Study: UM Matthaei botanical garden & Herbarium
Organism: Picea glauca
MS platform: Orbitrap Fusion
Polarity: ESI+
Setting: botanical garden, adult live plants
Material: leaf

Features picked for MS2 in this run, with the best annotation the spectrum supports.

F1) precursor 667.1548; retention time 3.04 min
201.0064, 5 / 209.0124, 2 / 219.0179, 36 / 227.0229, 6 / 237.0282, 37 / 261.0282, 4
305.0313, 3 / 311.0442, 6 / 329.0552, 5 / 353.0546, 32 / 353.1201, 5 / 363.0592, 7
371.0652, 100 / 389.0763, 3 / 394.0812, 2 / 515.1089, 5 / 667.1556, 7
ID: Not annotated.

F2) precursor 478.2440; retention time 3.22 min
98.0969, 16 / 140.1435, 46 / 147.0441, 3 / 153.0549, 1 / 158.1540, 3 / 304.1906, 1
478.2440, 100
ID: Formula only (level 4): ion C25H36NO8+; adduct uncertain.

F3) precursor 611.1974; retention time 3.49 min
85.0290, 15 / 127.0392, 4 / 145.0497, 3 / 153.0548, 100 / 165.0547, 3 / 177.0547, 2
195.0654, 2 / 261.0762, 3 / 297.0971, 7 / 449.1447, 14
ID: Ion C28H35O15+, likely [M+H]+ of C28H34O15; structure open.

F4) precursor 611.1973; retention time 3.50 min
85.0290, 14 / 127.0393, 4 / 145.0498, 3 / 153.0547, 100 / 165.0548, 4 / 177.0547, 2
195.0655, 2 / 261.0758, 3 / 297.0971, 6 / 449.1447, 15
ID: Ion C28H35O15+, likely [M+H]+ of C28H34O15; structure open.

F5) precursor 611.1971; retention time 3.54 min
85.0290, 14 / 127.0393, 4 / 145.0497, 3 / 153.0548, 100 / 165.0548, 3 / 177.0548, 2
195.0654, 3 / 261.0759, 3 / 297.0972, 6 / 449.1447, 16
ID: Ion C28H35O15+, likely [M+H]+ of C28H34O15; structure open.

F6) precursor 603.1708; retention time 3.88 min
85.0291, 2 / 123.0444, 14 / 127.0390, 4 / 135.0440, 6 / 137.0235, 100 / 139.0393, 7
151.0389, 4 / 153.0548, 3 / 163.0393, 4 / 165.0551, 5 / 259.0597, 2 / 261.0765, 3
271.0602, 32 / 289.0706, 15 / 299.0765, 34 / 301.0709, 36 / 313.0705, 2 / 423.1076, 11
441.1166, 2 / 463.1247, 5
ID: Composition C29H31O14+; not identified further.

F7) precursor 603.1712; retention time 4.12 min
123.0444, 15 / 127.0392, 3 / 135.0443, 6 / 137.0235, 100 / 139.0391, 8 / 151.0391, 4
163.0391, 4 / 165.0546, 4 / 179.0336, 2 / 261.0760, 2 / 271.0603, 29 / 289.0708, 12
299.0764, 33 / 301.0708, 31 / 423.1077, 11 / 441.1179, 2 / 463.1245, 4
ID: Composition C29H31O14+; not identified further.

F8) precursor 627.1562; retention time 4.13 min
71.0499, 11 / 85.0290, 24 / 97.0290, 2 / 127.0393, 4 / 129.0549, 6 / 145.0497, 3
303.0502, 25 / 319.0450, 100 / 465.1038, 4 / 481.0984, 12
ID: Ion C27H31O17+, likely [M+H]+ of C27H30O17; structure open. Likely class: Flavonoids.

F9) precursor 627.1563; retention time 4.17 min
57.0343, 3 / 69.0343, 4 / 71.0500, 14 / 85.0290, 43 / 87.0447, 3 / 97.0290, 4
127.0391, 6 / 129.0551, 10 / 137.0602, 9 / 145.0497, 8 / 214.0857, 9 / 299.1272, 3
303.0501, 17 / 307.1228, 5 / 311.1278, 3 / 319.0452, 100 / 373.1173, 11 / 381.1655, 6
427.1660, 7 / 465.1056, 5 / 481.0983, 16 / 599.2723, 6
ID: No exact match. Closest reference: kaempferol-3-O-rutinoside, CC1OC(OCC2OC(Oc3c(-c4ccc(O)cc4)oc4cc(O)cc(O)c4c3=O)C(O)C(O)C2O)C(O)C(O)C1O ([M+H]+ 595.1657), shifted by +31.9898 (+O2). So [M+H]+ of C27H30O17. The scaffold is a hypothesis.

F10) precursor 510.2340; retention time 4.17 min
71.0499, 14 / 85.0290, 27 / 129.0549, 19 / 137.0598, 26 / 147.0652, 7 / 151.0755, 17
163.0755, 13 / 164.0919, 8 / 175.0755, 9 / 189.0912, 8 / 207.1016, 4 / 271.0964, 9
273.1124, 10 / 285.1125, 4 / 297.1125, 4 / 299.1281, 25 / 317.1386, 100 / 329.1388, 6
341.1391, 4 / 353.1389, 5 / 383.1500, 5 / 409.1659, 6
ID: [M+NH4]+ of C25H32O10. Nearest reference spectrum Massonianoside B, COc1cc(C2Oc3c(O)cc(CCCO)cc3C2CO)ccc1OC1OC(C)C(O)C(O)C1O; the fit is partial, so an isomer is as likely. Belongs to 2-arylbenzofuran flavonoids.

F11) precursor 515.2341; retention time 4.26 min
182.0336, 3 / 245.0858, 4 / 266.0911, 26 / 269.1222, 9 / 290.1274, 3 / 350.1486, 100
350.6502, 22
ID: No annotation.

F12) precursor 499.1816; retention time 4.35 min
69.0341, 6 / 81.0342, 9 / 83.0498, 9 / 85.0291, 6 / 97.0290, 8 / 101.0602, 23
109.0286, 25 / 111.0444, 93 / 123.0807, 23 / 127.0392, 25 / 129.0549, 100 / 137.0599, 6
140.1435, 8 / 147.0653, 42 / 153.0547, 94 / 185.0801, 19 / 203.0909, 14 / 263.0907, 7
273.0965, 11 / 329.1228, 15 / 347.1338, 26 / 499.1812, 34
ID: Tentative composition C23H31O12+.

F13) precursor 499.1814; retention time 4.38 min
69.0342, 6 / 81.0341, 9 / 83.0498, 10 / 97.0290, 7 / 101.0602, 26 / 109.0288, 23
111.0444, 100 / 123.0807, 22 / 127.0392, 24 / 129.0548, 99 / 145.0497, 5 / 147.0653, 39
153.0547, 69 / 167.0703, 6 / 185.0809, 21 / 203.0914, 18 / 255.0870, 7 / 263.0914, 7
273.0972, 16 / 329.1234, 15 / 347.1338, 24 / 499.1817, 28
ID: Tentative composition C23H31O12+.

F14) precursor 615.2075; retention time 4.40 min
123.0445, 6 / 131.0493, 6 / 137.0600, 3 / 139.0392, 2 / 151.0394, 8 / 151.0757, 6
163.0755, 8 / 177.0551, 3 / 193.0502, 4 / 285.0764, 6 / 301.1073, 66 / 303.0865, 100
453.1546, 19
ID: Ion C31H35O13+, likely [M+H]+ of C31H34O13; structure open. Likely class: Flavonoids.

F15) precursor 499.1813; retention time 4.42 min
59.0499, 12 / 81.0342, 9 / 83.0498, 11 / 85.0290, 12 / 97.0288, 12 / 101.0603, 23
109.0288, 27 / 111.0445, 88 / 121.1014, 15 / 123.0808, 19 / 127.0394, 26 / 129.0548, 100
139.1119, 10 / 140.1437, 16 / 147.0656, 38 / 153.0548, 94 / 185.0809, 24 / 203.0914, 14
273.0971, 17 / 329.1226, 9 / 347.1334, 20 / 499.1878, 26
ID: Tentative composition C23H31O12+.

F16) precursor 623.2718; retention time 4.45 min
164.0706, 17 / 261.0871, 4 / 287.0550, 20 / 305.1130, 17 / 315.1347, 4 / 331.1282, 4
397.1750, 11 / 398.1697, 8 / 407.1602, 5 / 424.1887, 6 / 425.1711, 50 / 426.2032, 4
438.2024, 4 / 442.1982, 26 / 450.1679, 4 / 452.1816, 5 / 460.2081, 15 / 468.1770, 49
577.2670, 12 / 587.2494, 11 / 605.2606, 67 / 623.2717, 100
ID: Ion C32H39N4O9+, likely [M+H]+ of C32H38N4O9; structure open.

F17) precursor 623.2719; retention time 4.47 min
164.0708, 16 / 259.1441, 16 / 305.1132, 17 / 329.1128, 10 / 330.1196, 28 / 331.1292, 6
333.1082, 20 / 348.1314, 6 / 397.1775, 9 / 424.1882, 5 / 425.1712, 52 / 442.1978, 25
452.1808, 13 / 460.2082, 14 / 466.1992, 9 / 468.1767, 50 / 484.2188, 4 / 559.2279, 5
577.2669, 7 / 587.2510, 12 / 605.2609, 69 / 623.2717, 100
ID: Ion C32H39N4O9+, likely [M+H]+ of C32H38N4O9; structure open.

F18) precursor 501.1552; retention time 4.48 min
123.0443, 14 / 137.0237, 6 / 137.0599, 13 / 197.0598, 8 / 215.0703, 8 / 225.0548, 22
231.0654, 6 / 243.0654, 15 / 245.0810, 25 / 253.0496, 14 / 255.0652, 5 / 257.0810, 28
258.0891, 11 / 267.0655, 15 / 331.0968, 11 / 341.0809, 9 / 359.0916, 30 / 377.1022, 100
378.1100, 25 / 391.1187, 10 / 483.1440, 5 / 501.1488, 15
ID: Ion C29H25O8+, likely [M+H]+ of C29H24O8; structure open.

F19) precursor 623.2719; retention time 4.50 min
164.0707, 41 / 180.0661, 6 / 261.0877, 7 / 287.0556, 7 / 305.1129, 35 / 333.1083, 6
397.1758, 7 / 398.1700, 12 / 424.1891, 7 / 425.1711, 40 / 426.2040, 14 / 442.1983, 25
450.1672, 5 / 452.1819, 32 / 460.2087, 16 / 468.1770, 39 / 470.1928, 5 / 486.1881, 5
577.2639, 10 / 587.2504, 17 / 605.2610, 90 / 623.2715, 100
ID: Ion C32H39N4O9+, likely [M+H]+ of C32H38N4O9; structure open.

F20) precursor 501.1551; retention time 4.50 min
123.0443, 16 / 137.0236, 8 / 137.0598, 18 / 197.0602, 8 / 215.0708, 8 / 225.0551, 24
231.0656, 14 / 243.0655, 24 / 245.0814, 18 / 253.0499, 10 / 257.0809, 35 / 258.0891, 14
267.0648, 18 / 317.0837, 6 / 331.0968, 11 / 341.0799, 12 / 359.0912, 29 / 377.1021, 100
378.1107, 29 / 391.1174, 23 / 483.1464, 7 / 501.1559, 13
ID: Ion C29H25O8+, likely [M+H]+ of C29H24O8; structure open.

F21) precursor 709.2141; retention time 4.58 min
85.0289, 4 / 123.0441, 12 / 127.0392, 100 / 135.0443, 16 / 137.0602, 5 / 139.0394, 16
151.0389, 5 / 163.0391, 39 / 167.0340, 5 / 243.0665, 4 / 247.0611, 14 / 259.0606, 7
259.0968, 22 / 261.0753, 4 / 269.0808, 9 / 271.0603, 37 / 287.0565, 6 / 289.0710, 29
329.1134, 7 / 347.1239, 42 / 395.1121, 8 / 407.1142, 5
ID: Ion C36H37O15+, likely [M+H]+ of C36H36O15; structure open.

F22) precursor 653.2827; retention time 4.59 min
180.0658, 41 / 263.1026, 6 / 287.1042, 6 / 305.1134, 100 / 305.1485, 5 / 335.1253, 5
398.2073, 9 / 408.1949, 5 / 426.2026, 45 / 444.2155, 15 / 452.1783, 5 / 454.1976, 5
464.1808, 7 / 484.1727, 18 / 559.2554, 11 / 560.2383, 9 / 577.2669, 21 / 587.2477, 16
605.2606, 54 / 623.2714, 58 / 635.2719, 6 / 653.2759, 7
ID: C36H40F3N2O6+ fits the precursor and fragments; [M+H]+ of C36H39F3N2O6. Structure not assigned.

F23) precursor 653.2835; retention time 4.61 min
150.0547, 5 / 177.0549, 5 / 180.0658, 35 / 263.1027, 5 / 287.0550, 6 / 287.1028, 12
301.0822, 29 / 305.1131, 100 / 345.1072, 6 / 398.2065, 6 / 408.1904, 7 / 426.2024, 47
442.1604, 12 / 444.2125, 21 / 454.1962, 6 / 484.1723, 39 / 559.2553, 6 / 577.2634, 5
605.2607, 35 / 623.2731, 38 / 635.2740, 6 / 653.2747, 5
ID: Best formula C36H39F3N2O6 as [M+H]+; not identified further.

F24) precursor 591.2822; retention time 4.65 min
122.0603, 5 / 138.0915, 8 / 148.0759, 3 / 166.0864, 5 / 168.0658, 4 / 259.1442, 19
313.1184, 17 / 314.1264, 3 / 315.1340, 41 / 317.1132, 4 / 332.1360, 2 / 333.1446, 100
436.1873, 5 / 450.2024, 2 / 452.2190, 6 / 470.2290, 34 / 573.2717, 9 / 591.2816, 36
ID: Ion C32H39N4O7+, likely [M+H]+ of C32H38N4O7; structure open.

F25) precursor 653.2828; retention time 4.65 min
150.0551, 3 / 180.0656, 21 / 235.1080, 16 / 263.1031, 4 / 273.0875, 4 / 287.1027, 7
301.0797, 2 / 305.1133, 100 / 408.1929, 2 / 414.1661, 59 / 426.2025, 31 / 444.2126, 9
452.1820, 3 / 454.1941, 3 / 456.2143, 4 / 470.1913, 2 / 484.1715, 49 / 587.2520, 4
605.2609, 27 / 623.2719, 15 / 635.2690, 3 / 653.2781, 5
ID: Level 4: C36H39F3N2O6 | [M+H]+.
